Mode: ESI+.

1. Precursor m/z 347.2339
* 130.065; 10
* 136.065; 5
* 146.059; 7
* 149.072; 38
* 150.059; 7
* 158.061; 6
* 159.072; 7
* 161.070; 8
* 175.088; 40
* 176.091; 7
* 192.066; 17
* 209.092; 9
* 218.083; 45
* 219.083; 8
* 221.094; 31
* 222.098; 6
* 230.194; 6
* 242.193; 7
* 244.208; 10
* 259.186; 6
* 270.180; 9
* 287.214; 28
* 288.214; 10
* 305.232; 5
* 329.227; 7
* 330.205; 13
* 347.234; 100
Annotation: Likely formula C20H30N2O3 ([M+H]+, ion C20H31N2O3+). Retention 5.2 min.

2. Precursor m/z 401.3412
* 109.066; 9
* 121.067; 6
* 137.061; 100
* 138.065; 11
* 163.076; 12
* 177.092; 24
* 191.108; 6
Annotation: Ion formula C27H45O2+; adduct and structure open. Retention 8.2 min.
Ranked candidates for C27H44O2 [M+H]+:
  CC(=CCCC1(C)CCc2cc(O)cc(C)c2O1)CCCC(C)CCCC(C)C 30%
  none of these 70%

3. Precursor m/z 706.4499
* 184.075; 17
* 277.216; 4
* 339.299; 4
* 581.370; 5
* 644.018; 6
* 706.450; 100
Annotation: The ion is best explained as C39H65NO8P+. Retention 7.2 min.

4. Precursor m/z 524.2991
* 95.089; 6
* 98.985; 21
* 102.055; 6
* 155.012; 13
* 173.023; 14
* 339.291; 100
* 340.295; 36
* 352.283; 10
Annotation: Ion formula C24H47NO9P+; adduct and structure open. Retention 6.5 min.

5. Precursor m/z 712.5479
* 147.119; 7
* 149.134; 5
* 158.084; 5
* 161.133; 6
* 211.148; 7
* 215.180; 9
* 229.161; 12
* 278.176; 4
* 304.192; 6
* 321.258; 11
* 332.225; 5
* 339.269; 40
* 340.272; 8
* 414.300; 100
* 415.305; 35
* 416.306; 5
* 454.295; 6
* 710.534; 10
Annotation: Ion formula C44H74NO6+; adduct and structure open. Class: Steroids and steroid derivatives. Retention 9.8 min.

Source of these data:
Organism: Homo sapiens
Acquired on: maXis
Preparation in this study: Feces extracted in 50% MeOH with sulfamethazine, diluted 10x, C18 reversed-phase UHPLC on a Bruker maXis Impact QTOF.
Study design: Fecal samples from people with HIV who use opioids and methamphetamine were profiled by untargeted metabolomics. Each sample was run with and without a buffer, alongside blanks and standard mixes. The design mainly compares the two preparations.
Material: feces
Extract: 50% methanol
Clinical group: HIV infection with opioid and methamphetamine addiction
Treatment: with buffer
Method: C18 RP-UHPLC, Bruker maXis Impact
Study: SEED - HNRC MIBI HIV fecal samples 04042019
